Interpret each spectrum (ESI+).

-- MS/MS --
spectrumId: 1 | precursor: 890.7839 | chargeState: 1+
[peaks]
95.086=100(C7H11+) 575.504=97(C37H67O4+) 81.070=92(C6H9+) 617.515=80(C39H69O5+) 591.499=56(C37H67O5+) 109.101=54(C8H13+)
135.117=45(C10H15+) 599.502=45 93.070=42(C7H9+) 595.476=42 121.101=38(C9H13+) 83.086=37(C6H11+)
123.117=34(C9H15+) 79.054=34(C6H7+) 577.519=31(C37H69O4+) 593.512=28(C37H69O5+) 107.086=27(C8H11+) 603.536=27(C39H71O4+)
-> Ion formula probably C55H104NO7+. Retention time: 20.5 min.

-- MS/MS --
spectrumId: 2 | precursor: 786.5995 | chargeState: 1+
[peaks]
184.074=100(C5H15NO4P+) 575.504=12(C37H67O4+) 86.097=11(C5H12N+) 125.000=5(C2H6O4P+)
-> PC 36:2, C44H84NO8P, [M+H]+; phosphatidylcholine by its class-specific fragments. Retention time: 20.2 min.

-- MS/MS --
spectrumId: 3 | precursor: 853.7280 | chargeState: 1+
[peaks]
853.727=100(C53H98NaO6+ (precursor)) 597.483=18(C37H66NaO4+) 291.111=16 95.086=14(C7H11+) 81.070=8(C6H9+) 342.728=5
205.123=5(C13H17O2+) 99.862=4
-> Ion formula probably C53H98NaO6+. Retention time: 20.2 min.

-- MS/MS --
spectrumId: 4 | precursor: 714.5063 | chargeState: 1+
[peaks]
573.489=100(C37H65O4+) 81.070=46(C6H9+) 599.504=41 95.085=26(C7H11+) 93.070=15(C7H9+) 121.101=14(C9H13+)
135.117=13(C10H15+) 123.117=8(C9H15+) 79.055=7(C6H7+) 83.086=7(C6H11+) 109.102=6(C8H13+) 414.684=5
107.086=4(C8H11+) 550.607=4
-> PE 34:3, C39H72NO8P, [M+H]+; phosphatidylethanolamine by its class-specific fragments. Only the total of carbons and double bonds is known. Retention time: 20.3 min.

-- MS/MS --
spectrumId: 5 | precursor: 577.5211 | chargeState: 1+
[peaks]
577.519=100(C37H69O4+ (precursor)) 95.086=34(C7H11+) 81.070=28(C6H9+) 109.101=22(C8H13+) 83.086=20(C6H11+) 536.380=19
97.101=18(C7H13+) 85.101=13(C6H13+) 123.117=12(C9H15+) 135.117=11(C10H15+) 121.101=7(C9H13+) 93.070=6(C7H9+)
107.086=6(C8H11+) 239.236=5(C16H31O+) 111.117=5(C8H15+) 544.180=4 358.395=4 453.961=3
-> Ion formula C37H69O4+; adduct and structure open. Retention time: 20.0 min.

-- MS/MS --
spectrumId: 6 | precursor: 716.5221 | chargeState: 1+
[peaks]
575.504=100(C37H67O4+) 81.070=24(C6H9+) 95.086=22(C7H11+) 601.513=13 83.086=11(C6H11+) 109.101=9(C8H13+)
85.102=8(C6H13+) 93.070=7(C7H9+)
-> phosphatidylethanolamine; PE 34:2; C39H74NO8P; [M+H]+. Retention time: 20.0 min.

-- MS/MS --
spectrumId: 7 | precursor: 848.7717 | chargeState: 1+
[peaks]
575.504=100(C37H67O4+) 551.504=40(C35H67O4+) 95.086=35(C7H11+) 81.070=27(C6H9+) 109.101=19(C8H13+) 83.086=13(C6H11+)
85.101=12(C6H13+) 123.117=11(C9H15+) 97.101=9(C7H13+) 263.237=6(C18H31O+) 239.238=6(C16H31O+) 121.101=5(C9H13+)
93.070=5(C7H9+) 79.055=4(C6H7+) 137.133=4(C10H17+) 549.490=4(C35H65O4+) 107.086=4(C8H11+)
-> triacylglycerol; TG 50:2; C53H98O6; [M+NH4]+. Retention time: 20.4 min.

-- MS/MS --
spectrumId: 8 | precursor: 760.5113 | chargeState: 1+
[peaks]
575.503=100(C37H67O4+) 81.070=17(C6H9+) 95.086=17(C7H11+) 184.074=10 109.102=9(C8H13+) 236.149=5(C10H22NO5+)
83.086=5(C6H11+) 498.382=4(C28H52NO6+)
-> Fragments are those of a phosphatidylserine. Mass fits PS 34:2, C40H74NO10P, as [M+H]+. Only the total of carbons and double bonds is known. Retention time: 20.5 min.

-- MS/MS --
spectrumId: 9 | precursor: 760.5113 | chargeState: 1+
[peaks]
575.505=100(C37H67O4+) 95.086=29(C7H11+) 81.070=25(C6H9+) 109.101=12(C8H13+) 83.086=9(C6H11+) 123.117=8(C9H15+)
85.101=6(C6H13+) 350.270=6(C21H36NO3+) 97.101=6(C7H13+) 184.074=4
-> phosphatidylserine; PS 34:2; C40H74NO10P; [M+H]+. Sum composition; the individual chains are not resolved. Retention time: 20.4 min.

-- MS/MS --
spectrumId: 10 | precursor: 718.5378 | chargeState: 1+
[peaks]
577.519=100(C37H69O4+) 95.086=21(C7H11+) 81.070=16(C6H9+) 603.532=15 109.101=10(C8H13+) 83.086=6(C6H11+)
-> Fragments are those of a phosphatidylethanolamine. Mass fits PE 34:1, C39H76NO8P, as [M+H]+. Sum composition; the individual chains are not resolved. Retention time: 20.2 min.

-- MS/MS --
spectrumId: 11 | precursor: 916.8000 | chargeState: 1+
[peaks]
601.520=100(C39H69O4+) 81.070=78(C6H9+) 95.086=75(C7H11+) 617.512=55(C39H69O5+) 599.504=50(C39H67O4+) 619.536=41
93.070=37(C7H9+) 83.086=36(C6H11+) 109.101=32(C8H13+) 121.101=28(C9H13+) 123.117=22(C9H15+) 149.132=13(C11H17+)
79.055=12(C6H7+) 97.101=11(C7H13+) 135.117=11(C10H15+) 339.290=10(C21H39O3+) 119.086=10(C9H11+) 107.086=10(C8H11+)
-> Ion formula C57H106NO7+; adduct and structure open. Retention time: 20.2 min.

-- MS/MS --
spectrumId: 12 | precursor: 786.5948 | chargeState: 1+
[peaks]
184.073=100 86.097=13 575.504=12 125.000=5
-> No annotation. Retention time: 20.2 min.

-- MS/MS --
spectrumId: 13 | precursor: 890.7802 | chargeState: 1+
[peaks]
575.503=100(C37H67O4+) 617.515=97(C39H69O5+) 95.086=80(C7H11+) 81.070=76(C6H9+) 595.472=48 591.499=48(C37H67O5+)
109.101=42(C8H13+) 121.101=37(C9H13+) 599.505=35 93.070=31(C7H9+) 603.533=26(C39H71O4+) 83.086=26(C6H11+)
261.221=26(C18H29O+) 577.517=25(C37H69O4+) 135.117=25(C10H15+) 107.086=24(C8H11+) 79.055=23(C6H7+) 593.515=23(C37H69O5+)
-> Ion formula probably C55H104NO7+. Retention time: 20.5 min.

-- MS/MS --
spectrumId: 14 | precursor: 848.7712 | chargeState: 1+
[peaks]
575.504=100(C37H67O4+) 551.504=44(C35H67O4+) 95.086=31(C7H11+) 81.070=27(C6H9+) 109.101=17(C8H13+) 83.086=12(C6H11+)
85.101=10(C6H13+) 123.117=9(C9H15+) 97.101=7(C7H13+) 239.237=6(C16H31O+) 263.237=5(C18H31O+) 93.070=5(C7H9+)
137.133=4(C10H17+) 121.101=4(C9H13+)
-> Lipid: TG 50:2 (C53H98O6, [M+NH4]+). Retention time: 20.5 min.

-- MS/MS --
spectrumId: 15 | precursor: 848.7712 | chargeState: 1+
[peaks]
575.504=100(C37H67O4+) 551.503=39(C35H67O4+) 95.086=30(C7H11+) 81.070=28(C6H9+) 109.101=16(C8H13+) 83.086=12(C6H11+)
85.101=10(C6H13+) 123.117=10(C9H15+) 97.101=7(C7H13+) 121.101=6(C9H13+) 93.070=6(C7H9+) 239.237=5(C16H31O+)
263.237=5(C18H31O+) 313.273=5(C19H37O3+) 549.488=5(C35H65O4+)
-> Lipid: TG 50:2 (C53H98O6, [M+NH4]+). Retention time: 20.0 min.

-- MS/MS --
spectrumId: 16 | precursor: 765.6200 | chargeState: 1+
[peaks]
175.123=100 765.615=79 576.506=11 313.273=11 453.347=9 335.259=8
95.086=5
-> Not annotated. Retention time: 20.0 min.

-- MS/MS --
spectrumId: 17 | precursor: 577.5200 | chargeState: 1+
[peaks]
577.519=100(C37H69O4+ (precursor)) 95.086=42(C7H11+) 81.070=34(C6H9+) 83.086=24(C6H11+) 109.101=19(C8H13+) 97.102=17(C7H13+)
85.102=17(C6H13+) 123.117=8(C9H15+) 93.070=8(C7H9+) 121.101=7(C9H13+) 135.117=7(C10H15+) 111.117=6(C8H15+)
265.254=5(C18H33O+) 91.915=4 107.085=4(C8H11+) 310.859=4 388.967=3 95.981=3
-> Ion formula C37H69O4+; adduct and structure open. Class: Glycerolipids. Retention time: 20.1 min.

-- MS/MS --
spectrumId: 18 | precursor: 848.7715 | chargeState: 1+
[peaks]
575.504=100(C37H67O4+) 551.504=38(C35H67O4+) 95.086=28(C7H11+) 81.070=24(C6H9+) 109.101=15(C8H13+) 83.086=9(C6H11+)
85.101=9(C6H13+) 123.117=8(C9H15+) 97.101=6(C7H13+) 263.237=6(C18H31O+) 239.237=5(C16H31O+) 93.070=5(C7H9+)
121.101=5(C9H13+)
-> triacylglycerol; TG 50:2; C53H98O6; [M+NH4]+. Retention time: 20.3 min.

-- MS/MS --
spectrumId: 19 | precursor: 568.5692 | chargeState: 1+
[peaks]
550.556=100(C36H72NO2+ (H2O lost)) 284.295=80(C18H38NO+) 266.284=27(C18H36N+) 282.279=15 95.086=11(C7H11+) 81.070=9
302.305=8(C18H40NO2+) 109.101=6(C8H13+) 532.546=6(C36H70NO+ (2 H2O lost)) 281.296=5 97.101=5(C7H13+)
-> C36H73NO3, seen as [M+H]+: Cer 36:0;O2. Retention time: 20.6 min.

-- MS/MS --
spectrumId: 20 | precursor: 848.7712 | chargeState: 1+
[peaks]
575.504=100(C37H67O4+) 551.504=41(C35H67O4+) 95.086=31(C7H11+) 81.070=25(C6H9+) 109.101=17(C8H13+) 83.086=12(C6H11+)
85.101=11(C6H13+) 123.117=10(C9H15+) 239.237=7(C16H31O+) 97.101=6(C7H13+) 263.237=6(C18H31O+) 121.101=5(C9H13+)
93.070=4(C7H9+) 549.486=4(C35H65O4+) 107.086=4(C8H11+)
-> Lipid: TG 50:2 (C53H98O6, [M+NH4]+). Retention time: 20.1 min.

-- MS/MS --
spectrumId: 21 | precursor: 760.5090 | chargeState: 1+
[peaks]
575.504=100(C37H67O4+) 95.086=22(C7H11+) 81.070=22(C6H9+) 109.101=12(C8H13+) 123.117=8(C9H15+) 83.086=7(C6H11+)
236.149=7(C10H22NO5+) 313.273=6(C19H37O3+) 93.070=5(C7H9+)
-> phosphatidylserine; PS 34:2; C40H74NO10P; [M+H]+. Retention time: 20.4 min.

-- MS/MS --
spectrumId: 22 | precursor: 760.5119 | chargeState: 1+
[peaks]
575.504=100(C37H67O4+) 95.086=21(C7H11+) 81.070=21(C6H9+) 109.101=11(C8H13+) 83.086=7(C6H11+) 85.101=6(C6H13+)
123.117=6(C9H15+) 97.101=5(C7H13+) 93.070=5(C7H9+) 184.073=4 350.269=4(C21H36NO3+) 313.274=4(C19H37O3+)
-> [M+H]+ of PS 34:2, C40H74NO10P (rule-based lipid annotation). Only the total of carbons and double bonds is known. Retention time: 20.0 min.

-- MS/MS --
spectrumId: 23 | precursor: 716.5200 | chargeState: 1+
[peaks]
575.503=100(C37H67O4+) 95.086=21(C7H11+) 81.070=18(C6H9+) 601.516=11 83.086=8(C6H11+) 109.101=8(C8H13+)
123.117=6(C9H15+) 85.102=5(C6H13+)
-> phosphatidylethanolamine; PE 34:2; C39H74NO8P; [M+H]+. Sum composition; the individual chains are not resolved. Retention time: 20.0 min.

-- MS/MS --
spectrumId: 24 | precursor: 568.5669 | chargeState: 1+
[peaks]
550.556=100(C36H72NO2+ (H2O lost)) 284.295=76(C18H38NO+) 266.284=29(C18H36N+) 282.280=14 302.304=9 95.086=9(C7H11+)
81.070=7 568.567=6(C36H74NO3+ (precursor)) 109.101=6(C8H13+) 532.545=6(C36H70NO+ (2 H2O lost))
-> [M+H]+ of Cer 36:0;O2, C36H73NO3; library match, given at the level the spectrum supports. Retention time: 20.6 min.

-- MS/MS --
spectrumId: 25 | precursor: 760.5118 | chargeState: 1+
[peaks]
575.504=100(C37H67O4+) 95.086=22(C7H11+) 81.070=21(C6H9+) 109.101=11(C8H13+) 83.086=7(C6H11+) 85.101=7(C6H13+)
123.117=6(C9H15+) 93.070=4(C7H9+) 184.074=4
-> phosphatidylserine; PS 34:2; C40H74NO10P; [M+H]+. Retention time: 20.3 min.

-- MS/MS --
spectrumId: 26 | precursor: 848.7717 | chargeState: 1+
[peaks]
575.504=100(C37H67O4+) 551.504=38(C35H67O4+) 95.086=29(C7H11+) 81.070=25(C6H9+) 109.101=17(C8H13+) 83.086=11(C6H11+)
85.101=10(C6H13+) 123.117=10(C9H15+) 97.101=7(C7H13+) 263.237=5(C18H31O+) 239.237=5(C16H31O+) 549.487=4(C35H65O4+)
-> Lipid: TG 50:2 (C53H98O6, [M+NH4]+). Sum composition; the individual chains are not resolved. Retention time: 20.2 min.

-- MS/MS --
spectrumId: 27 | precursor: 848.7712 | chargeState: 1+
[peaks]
575.504=100(C37H67O4+) 551.504=42(C35H67O4+) 95.086=33(C7H11+) 81.070=29(C6H9+) 109.101=18(C8H13+) 83.086=12(C6H11+)
123.117=11(C9H15+) 85.101=11(C6H13+) 97.101=8(C7H13+) 239.237=6(C16H31O+) 93.070=5(C7H9+) 263.237=5(C18H31O+)
549.489=5(C35H65O4+) 121.101=5(C9H13+)
-> Lipid: TG 50:2 (C53H98O6, [M+NH4]+). Sum composition; the individual chains are not resolved. Retention time: 20.2 min.

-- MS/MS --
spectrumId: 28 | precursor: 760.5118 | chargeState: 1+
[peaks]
575.504=100(C37H67O4+) 95.086=21(C7H11+) 81.070=20(C6H9+) 109.101=11(C8H13+) 83.086=7(C6H11+) 85.101=6(C6H13+)
123.117=6(C9H15+) 97.101=5(C7H13+) 93.070=4(C7H9+)
-> Lipid: PS 34:2 (C40H74NO10P, [M+H]+). Retention time: 20.1 min.

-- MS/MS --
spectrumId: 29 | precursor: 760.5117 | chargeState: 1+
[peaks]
575.504=100(C37H67O4+) 81.070=23(C6H9+) 95.086=23(C7H11+) 109.101=12(C8H13+) 83.086=9(C6H11+) 123.117=6(C9H15+)
85.101=6(C6H13+) 97.101=6(C7H13+) 93.070=5(C7H9+) 184.074=4 263.237=4(C18H31O+)
-> Fragments are those of a phosphatidylserine. Mass fits PS 34:2, C40H74NO10P, as [M+H]+. Sum composition; the individual chains are not resolved. Retention time: 20.2 min.

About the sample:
Sample origin: Fusarium culmorum
MS platform: Q-Exactive
Preparation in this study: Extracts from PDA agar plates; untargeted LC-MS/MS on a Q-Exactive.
Medium: PDA agar
Treatment: monoculture
Data set: Fusarium - Serratia Interaction
Repository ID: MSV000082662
